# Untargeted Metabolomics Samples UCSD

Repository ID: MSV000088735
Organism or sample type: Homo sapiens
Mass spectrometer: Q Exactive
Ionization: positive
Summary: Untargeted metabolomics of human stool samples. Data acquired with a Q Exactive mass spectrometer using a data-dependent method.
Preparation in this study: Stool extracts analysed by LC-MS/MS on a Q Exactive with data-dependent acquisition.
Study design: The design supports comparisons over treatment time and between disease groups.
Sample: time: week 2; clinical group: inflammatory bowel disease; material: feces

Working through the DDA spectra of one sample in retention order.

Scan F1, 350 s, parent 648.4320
57.0704|8 <C4H9+>
71.0860|22 <C5H11+>
79.0452|5
85.1014|8 <C6H13+>
87.0442|58 <C4H7O2+>
89.0599|24 <C4H9O2+>
95.0857|8 <C7H11+>
103.0391|100 <C4H7O3+>
103.0754|7 <C5H11O2+>
107.0117|5
121.0652|13 <C8H9O+>
131.0709|15 <C6H11O3+>
133.0220|5
133.0864|10 <C6H13O3+>
135.0813|6 <C9H11O+>
147.0103|6
175.0971|12 <C8H15O4+>
245.0962|6 <C18H13O+>
291.2327|16 <C19H31O2+>
304.9397|7
352.6645|6
357.3193|7
621.5009|7
Result: C33H62NO11+; most likely C33H58O11 as [M+NH4]+. No structure assigned. Likely class: Phenol ethers. Confidence 0.97.
Chance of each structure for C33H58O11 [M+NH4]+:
- 0.20 CCCCCCCCCc1ccc(OCCOCCOCCOCCOCCOCCOCCOCCOCC(=O)O)cc1 (in silico)
- 0.04 CCC(C)CCC(CC)c1ccc(OCCOCCOCCOCCOCCOCCOCCOCCOCC(=O)O)cc1
- 0.76 other

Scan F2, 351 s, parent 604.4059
57.0705|15 <C4H9+>
58.9975|4
71.0858|32 <C5H11+>
78.9284|5
85.0126|6
85.1014|14 <C6H13+>
87.0442|59 <C4H7O2+>
89.0598|26 <C4H9O2+>
91.8923|10
97.0685|5
103.0391|100 <C4H7O3+>
107.0857|6 <C8H11+>
108.8851|6
119.9537|6
121.0651|12 <C8H9O+>
131.0706|23 <C6H11O3+>
133.0863|20 <C6H13O3+>
135.0809|10 <C9H11O+>
147.0655|12 <C6H11O4+>
147.0810|6 <C10H11O+>
175.0970|13 <C8H15O4+>
185.0023|6
235.1176|9 <C10H19O6+>
247.2057|13 <C17H27O+>
281.2090|6
374.7226|6
421.7969|7
Result: C31H58NO10+; most likely C31H54O10 as [M+NH4]+. No structure assigned. Confidence 0.94.
Chance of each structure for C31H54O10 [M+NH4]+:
- 0.50 CCCCCCCCCc1ccc(OCCOCCOCCOCCOCCOCCOCCOCC(=O)O)cc1
- 0.07 CCC(C)CCC(CC)c1ccc(OCCOCCOCCOCCOCCOCCOCCOCC(=O)O)cc1
- 0.43 other

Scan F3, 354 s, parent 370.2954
57.0704|28 <C4H9+>
71.0859|56 <C5H11+>
85.1013|32 <C6H13+>
89.0598|43
93.0700|9 <C7H9+>
95.0492|4 <C6H7O+>
121.0650|91 <C8H9O+>
122.0684|7
133.0863|29
139.0757|9 <C8H11O2+>
147.0805|5 <C10H11O+>
165.0913|63 <C10H13O2+>
166.0947|7
209.1177|5
227.1279|100 <C12H19O4+>
228.1313|15
Result: C21H40NO4+; most likely C21H36O4 as [M+NH4]+. No structure assigned. Likely class: Phenol ethers. Confidence 0.96.
Chance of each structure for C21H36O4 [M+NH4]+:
- 0.29 CCCCCCC(C)(C)c1ccc(OCCOCCOCCO)cc1
- 0.71 other

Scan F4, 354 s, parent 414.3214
57.0704|19 <C4H9+>
71.0859|45 <C5H11+>
74.0603|10
81.0701|8 <C6H9+>
85.1013|27 <C6H13+>
89.0598|69
90.0915|6
90.9767|8
91.8912|7
93.0700|11 <C7H9+>
95.0857|6 <C7H11+>
107.0858|6 <C8H11+>
119.0858|55 <C9H11+>
121.0651|70 <C8H9O+>
122.0684|6
133.0862|34
135.0805|6 <C9H11O+>
135.1171|7 <C10H15+>
147.0808|9 <C10H11O+>
151.0758|49 <C9H11O2+>
152.0789|7
165.0913|57 <C10H13O2+>
177.1125|6
191.1074|13 <C12H15O2+>
205.1228|6 <C13H17O2+>
209.1177|9 <C12H17O3+>
271.1542|100 <C14H23O5+>
272.1578|19
Result: Composition C23H44NO5+; not identified further. Confidence 1.00.

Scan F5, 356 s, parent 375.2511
58.0526|4
62.0522|4
81.0700|6 <C6H9+>
90.9767|16
91.8922|9
93.0701|7 <C7H9+>
95.0856|14 <C7H11+>
135.1177|7 <C10H15+>
149.0964|100 <C10H13O+>
150.0997|81
151.1475|5 <C11H19+>
190.1388|5
212.9927|4
214.0863|5
246.2687|5
283.7140|4
375.2517|20 <precursor>
Result: C21H36NaO4+; most likely C21H36O4 as [M+Na]+. No structure assigned. Likely class: Phenol ethers. This ion alone may not settle the call. Confidence 0.91.

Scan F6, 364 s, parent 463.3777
81.0701|4 <C6H9+>
164.0836|4
165.0913|100 <C10H13O2+>
166.0946|11
205.1228|10 <C13H17O2+>
444.3600|6
445.3634|4
Result: C29H51O4+; most likely C29H50O4 as [M+H]+. No structure assigned. Likely class: Prenol lipids. Confidence 0.96.
Chance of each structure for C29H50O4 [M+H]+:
- 0.30 Cc1c(C)c2c(c(C)c1O)CCC(C)(CCCC(C)CCCC(C)(O)CCCC(C)(C)O)O2
- 0.07 CC1=C(C)C(=O)C(CCC(C)(O)CCCC(C)CCCC(C)CCCC(C)CO)=C(C)C1=O
- 0.06 Cc1c(C)c2c(c(C)c1O)CCC(C)(CCCC(C)CC(O)CC(C)CCCC(C)(C)O)O2
- 0.05 CC1=C(C)C(=O)C(CCC(C)(O)CCCC(C)CCCC(C)CCCC(C)(C)O)=C(C)C1=O
- 0.04 Cc1c(C)c2c(c(C)c1O)CC(OO)C(C)(CCCC(C)CCCC(C)CCCC(C)C)O2
- 0.48 other

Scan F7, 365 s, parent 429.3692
72.0811|8 <C4H10N+>
74.0604|33 <C3H8NO+>
90.0915|100 <C4H12NO+>
90.9767|4
91.0948|5
149.0964|3
155.1182|22 <C8H15N2O+>
165.0913|6 <C10H13O2+>
166.0948|3
189.1278|4
393.3479|19 <C24H45N2O2+ (2 H2O lost)>
394.3513|5
Result: C24H49N2O4+; most likely C24H48N2O4 as [M+H]+. No structure assigned. Confidence 0.97.

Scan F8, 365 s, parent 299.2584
55.0548|23 <C4H7+>
57.0704|100 <C4H9+>
67.0546|45 <C5H7+>
69.0703|59 <C5H9+>
71.0859|96 <C5H11+>
79.0544|14 <C6H7+>
81.0701|97 <C6H9+>
83.0857|69 <C6H11+>
95.0856|49 <C7H11+>
97.1013|63 <C7H13+>
107.0856|30 <C8H11+>
109.1014|47 <C8H13+>
111.1170|31 <C8H15+>
119.0858|16 <C9H11+>
121.1015|14 <C9H13+>
123.1171|43 <C9H15+>
133.1016|23 <C10H13+>
135.1171|15 <C10H15+>
137.1329|12 <C10H17+>
141.1278|76 <C9H17O+>
147.1173|19 <C11H15+>
149.1327|12 <C11H17+>
161.1326|14 <C12H17+>
245.2266|29 <C18H29+ (3 H2O lost)>
253.2526|14 <C17H33O+ (CH2O2 lost)>
263.2372|24 <C18H31O+ (2 H2O lost)>
281.2477|11 <C18H33O2+ (H2O lost)>
299.2581|29 <precursor>
Result: Composition C18H35O3+; not identified further. Likely class: Fatty Acyls. Confidence 1.00.
